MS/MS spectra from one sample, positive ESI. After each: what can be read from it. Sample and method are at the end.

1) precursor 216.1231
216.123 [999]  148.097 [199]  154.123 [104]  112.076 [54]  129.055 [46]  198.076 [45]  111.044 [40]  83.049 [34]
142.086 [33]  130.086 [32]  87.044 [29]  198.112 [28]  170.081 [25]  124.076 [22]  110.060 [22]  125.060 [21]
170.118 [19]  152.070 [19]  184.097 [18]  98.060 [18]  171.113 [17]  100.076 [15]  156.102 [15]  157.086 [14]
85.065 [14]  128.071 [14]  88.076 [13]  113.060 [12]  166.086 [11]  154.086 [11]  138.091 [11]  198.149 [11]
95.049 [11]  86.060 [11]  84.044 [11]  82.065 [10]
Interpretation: The ion is C10H18NO4+. It comes off at 2.1 min.
Peak formulas, by exact mass: 82.065 C5H8N+ | 83.049 C5H7O+ | 84.044 C4H6NO+ | 85.065 C5H9O+ | 86.060 C4H8NO+ | 87.044 C4H7O2+ | 88.076 C4H10NO+ | 95.049 C6H7O+ | 98.060 C5H8NO+ | 100.076 C5H10NO+ | 110.060 C6H8NO+ | 111.044 C6H7O2+ | 112.076 C6H10NO+ | 113.060 C6H9O2+ | 124.076 C7H10NO+ (C3H8O3 lost) | 125.060 C7H9O2+ (C3H9NO2 lost) | 128.071 C6H10NO2+ (C4H8O2 lost) | 129.055 C6H9O3+ (C4H9NO lost) | 130.086 C6H12NO2+ (C4H6O2 lost) | 138.091 C8H12NO+ (C2H6O3 lost) | 142.086 C7H12NO2+ (C3H6O2 lost) | 148.097 C6H14NO3+ (C4H4O lost) | 152.070 C8H10NO2+ (C2H8O2 lost) | 154.086 C8H12NO2+ (C2H6O2 lost) | 154.123 C9H16NO+ (CH2O3 lost) | 156.102 C8H14NO2+ (C2H4O2 lost) | 157.086 C8H13O3+ (C2H5NO lost) | 166.086 C9H12NO2+ (CH6O2 lost) | 170.081 C8H12NO3+ (C2H6O lost) | 170.118 C9H16NO2+ (CH2O2 lost) | 184.097 C9H14NO3+ (CH4O lost) | 198.112 C10H16NO3+ (H2O lost) | 216.123 C10H18NO4+ precursor

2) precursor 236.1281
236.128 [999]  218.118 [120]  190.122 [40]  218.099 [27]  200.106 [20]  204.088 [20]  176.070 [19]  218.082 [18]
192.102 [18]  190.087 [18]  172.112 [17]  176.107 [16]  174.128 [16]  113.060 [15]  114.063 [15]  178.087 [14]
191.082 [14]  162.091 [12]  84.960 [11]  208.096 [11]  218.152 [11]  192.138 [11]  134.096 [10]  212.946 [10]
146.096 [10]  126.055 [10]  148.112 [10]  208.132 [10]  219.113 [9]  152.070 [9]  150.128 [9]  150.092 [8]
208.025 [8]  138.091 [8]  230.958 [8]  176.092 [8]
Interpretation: The ion is C13H18NO3+. It comes off at 2.1 min.
Chance of each structure for C13H17NO3 [M+H]+: Virosine B, O=C1C=C2CC3C(O)CC2(O1)C1CCCCN31 0.13 | O=C1C=C2CC(O)C3CC2(O1)C1CCCCN31 0.05 | something else 0.82
Peak formulas, by exact mass: 113.060 C6H9O2+ | 126.055 C6H8NO2+ | 134.096 C9H12N+ | 138.091 C8H12NO+ (C5H6O2 lost) | 146.096 C10H12N+ (C3H6O3 lost) | 148.112 C10H14N+ (C3H4O3 lost) | 150.092 C9H12NO+ (C4H6O2 lost) | 150.128 C10H16N+ (C3H2O3 lost) | 152.070 C8H10NO2+ (C5H8O lost) | 162.091 C10H12NO+ (C3H6O2 lost) | 172.112 C12H14N+ (CH2O2 + H2O lost) | 174.128 C12H16N+ (CH2O3 lost) | 176.070 C10H10NO2+ (C3H8O lost) | 176.107 C11H14NO+ (C2H4O2 lost) | 178.087 C10H12NO2+ (C3H6O lost) | 190.087 C11H12NO2+ (C2H6O lost) | 192.102 C11H14NO2+ (C2H4O lost) | 192.138 C12H18NO+ (CO2 lost) | 200.106 C13H14NO+ (2 H2O lost) | 208.096 C11H14NO3+ (C2H4 lost) | 208.132 C12H18NO2+ (CO lost) | 218.118 C13H16NO2+ (H2O lost) | 236.128 C13H18NO3+ precursor

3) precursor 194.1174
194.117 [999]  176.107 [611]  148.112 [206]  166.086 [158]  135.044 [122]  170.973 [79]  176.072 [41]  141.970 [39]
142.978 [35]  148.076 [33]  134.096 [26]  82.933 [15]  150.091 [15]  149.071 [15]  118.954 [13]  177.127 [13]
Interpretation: The ion is C11H16NO2+. It comes off at 2.1 min.
Peak formulas, by exact mass: 134.096 C9H12N+ (C2H4O2 lost) | 135.044 C8H7O2+ (C3H9N lost) | 148.076 C9H10NO+ (C2H6O lost) | 148.112 C10H14N+ (CH2O2 lost) | 166.086 C9H12NO2+ (C2H4 lost) | 176.107 C11H14NO+ (H2O lost) | 194.117 C11H16NO2+ precursor

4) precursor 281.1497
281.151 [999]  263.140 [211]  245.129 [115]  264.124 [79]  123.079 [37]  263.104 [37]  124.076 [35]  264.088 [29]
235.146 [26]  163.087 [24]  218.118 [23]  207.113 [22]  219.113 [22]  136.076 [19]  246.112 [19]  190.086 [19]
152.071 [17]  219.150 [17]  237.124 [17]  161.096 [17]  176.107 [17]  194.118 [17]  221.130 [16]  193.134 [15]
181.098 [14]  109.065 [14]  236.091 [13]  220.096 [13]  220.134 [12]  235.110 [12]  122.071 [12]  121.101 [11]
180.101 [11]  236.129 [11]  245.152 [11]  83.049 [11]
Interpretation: The ion is C14H21N2O4+. It comes off at 2.1 min.
Peak formulas, by exact mass: 83.049 C5H7O+ | 109.065 C7H9O+ | 121.101 C9H13+ | 124.076 C7H10NO+ | 136.076 C8H10NO+ | 152.071 C8H10NO2+ | 161.096 C11H13O+ | 163.087 C9H11N2O+ | 176.107 C11H14NO+ | 180.101 C10H14NO2+ | 181.098 C9H13N2O2+ | 190.086 C11H12NO2+ (C3H9NO2 lost) | 193.134 C11H17N2O+ (C3H4O3 lost) | 194.118 C11H16NO2+ (C3H5NO2 lost) | 207.113 C11H15N2O2+ (C3H6O2 lost) | 218.118 C13H16NO2+ (CH5NO2 lost) | 219.113 C12H15N2O2+ (C2H6O2 lost) | 219.150 C13H19N2O+ (CH2O3 lost) | 220.096 C12H14NO3+ (C2H7NO lost) | 220.134 C13H18NO2+ (CH3NO2 lost) | 236.091 C12H14NO4+ (C2H7N lost) | 237.124 C12H17N2O3+ (C2H4O lost) | 245.129 C14H17N2O2+ (2 H2O lost) | 246.112 C14H16NO3+ (H2O + NH3 lost) | 263.140 C14H19N2O3+ (H2O lost) | 264.124 C14H18NO4+ (NH3 lost) | 281.151 C14H21N2O4+ precursor

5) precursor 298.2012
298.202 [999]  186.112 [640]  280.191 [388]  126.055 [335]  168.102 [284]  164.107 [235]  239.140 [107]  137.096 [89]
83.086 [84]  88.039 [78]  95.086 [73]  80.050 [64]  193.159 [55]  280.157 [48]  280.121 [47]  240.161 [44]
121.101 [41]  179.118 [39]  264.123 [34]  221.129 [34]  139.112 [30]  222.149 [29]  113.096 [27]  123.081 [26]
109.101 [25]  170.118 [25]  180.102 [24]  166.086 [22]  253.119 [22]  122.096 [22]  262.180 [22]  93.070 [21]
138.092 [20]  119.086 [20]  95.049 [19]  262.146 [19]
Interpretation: The ion is C16H28NO4+. It comes off at 2.1 min.
Peak formulas, by exact mass: 80.050 C5H6N+ | 83.086 C6H11+ | 88.039 C3H6NO2+ | 95.086 C7H11+ | 113.096 C7H13O+ | 121.101 C9H13+ | 123.081 C8H11O+ | 126.055 C6H8NO2+ | 137.096 C9H13O+ | 139.112 C9H15O+ | 164.107 C10H14NO+ | 168.102 C9H14NO2+ | 186.112 C9H16NO3+ | 193.159 C13H21O+ | 222.149 C13H20NO2+ (C3H8O2 lost) | 280.191 C16H26NO3+ (H2O lost) | 298.202 C16H28NO4+ precursor

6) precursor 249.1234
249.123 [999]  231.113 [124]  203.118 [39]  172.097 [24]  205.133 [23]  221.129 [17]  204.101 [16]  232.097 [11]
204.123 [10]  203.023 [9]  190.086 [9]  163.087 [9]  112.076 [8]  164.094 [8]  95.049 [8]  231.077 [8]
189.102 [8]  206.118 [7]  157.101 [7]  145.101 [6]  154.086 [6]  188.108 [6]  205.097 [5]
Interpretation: The ion is C13H17N2O3+. It comes off at 2.2 min.
Peak formulas, by exact mass: 95.049 C6H7O+ | 112.076 C6H10NO+ | 145.101 C11H13+ | 154.086 C8H12NO2+ (C5H5NO lost) | 157.101 C12H13+ (CH4N2O3 lost) | 163.087 C9H11N2O+ (C4H6O2 lost) | 172.097 C8H14NO3+ (C5H3N lost) | 189.102 C11H13N2O+ (C2H4O2 lost) | 190.086 C11H12NO2+ (C2H5NO lost) | 203.118 C12H15N2O+ (CH2O2 lost) | 204.101 C12H14NO2+ (CH3NO lost) | 205.097 C11H13N2O2+ (C2H4O lost) | 205.133 C12H17N2O+ (CO2 lost) | 206.118 C12H16NO2+ (HNCO lost) | 221.129 C12H17N2O2+ (CO lost) | 231.113 C13H15N2O2+ (H2O lost) | 232.097 C13H14NO3+ (NH3 lost) | 249.123 C13H17N2O3+ precursor

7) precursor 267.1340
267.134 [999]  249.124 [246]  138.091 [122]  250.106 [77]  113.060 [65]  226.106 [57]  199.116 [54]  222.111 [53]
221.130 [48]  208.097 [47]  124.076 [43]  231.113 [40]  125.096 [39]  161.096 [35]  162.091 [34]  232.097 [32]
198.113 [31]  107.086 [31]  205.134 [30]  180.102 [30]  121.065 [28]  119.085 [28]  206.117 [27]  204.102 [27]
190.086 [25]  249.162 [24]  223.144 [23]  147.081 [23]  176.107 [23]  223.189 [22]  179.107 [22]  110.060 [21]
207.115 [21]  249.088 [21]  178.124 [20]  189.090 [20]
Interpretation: The ion is C13H19N2O4+. It comes off at 2.2 min.
Peak formulas, by exact mass: 107.086 C8H11+ | 110.060 C6H8NO+ | 113.060 C6H9O2+ | 119.085 C9H11+ | 121.065 C8H9O+ | 124.076 C7H10NO+ | 125.096 C8H13O+ | 138.091 C8H12NO+ | 147.081 C10H11O+ | 161.096 C11H13O+ | 162.091 C10H12NO+ | 176.107 C11H14NO+ (C2H5NO3 lost) | 179.107 C11H15O2+ (C2H4N2O2 lost) | 180.102 C10H14NO2+ (C3H5NO2 lost) | 189.090 C12H13O2+ (CH6N2O2 lost) | 190.086 C11H12NO2+ (C2H7NO2 lost) | 198.113 C10H16NO3+ (C3H3NO lost) | 204.102 C12H14NO2+ (CH5NO2 lost) | 205.134 C12H17N2O+ (CH2O3 lost) | 206.117 C12H16NO2+ (CH3NO2 lost) | 208.097 C11H14NO3+ (C2H5NO lost) | 223.144 C12H19N2O2+ (CO2 lost) | 231.113 C13H15N2O2+ (2 H2O lost) | 232.097 C13H14NO3+ (H2O + NH3 lost) | 249.124 C13H17N2O3+ (H2O lost) | 267.134 C13H19N2O4+ precursor

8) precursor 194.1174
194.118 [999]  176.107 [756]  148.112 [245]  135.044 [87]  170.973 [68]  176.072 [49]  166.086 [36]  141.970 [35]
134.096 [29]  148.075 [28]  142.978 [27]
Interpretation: The ion is C11H16NO2+. It comes off at 2.2 min.
Peak formulas, by exact mass: 135.044 C8H7O2+ (C3H9N lost) | 148.112 C10H14N+ (CH2O2 lost) | 166.086 C9H12NO2+ (C2H4 lost) | 176.107 C11H14NO+ (H2O lost) | 194.118 C11H16NO2+ precursor

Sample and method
Source given for the study: environmental samples
MS platform: Q Exactive
Preparation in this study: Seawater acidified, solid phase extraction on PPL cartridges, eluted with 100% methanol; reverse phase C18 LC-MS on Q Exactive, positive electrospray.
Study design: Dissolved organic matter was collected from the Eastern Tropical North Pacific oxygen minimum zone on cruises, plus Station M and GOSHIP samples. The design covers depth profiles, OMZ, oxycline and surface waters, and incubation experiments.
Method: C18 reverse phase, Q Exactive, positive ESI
Setting: oxycline
Extract: solid phase extraction (PPL), methanol
Material: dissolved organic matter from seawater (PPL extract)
Dataset: Lab ETNP 2017 and 2018
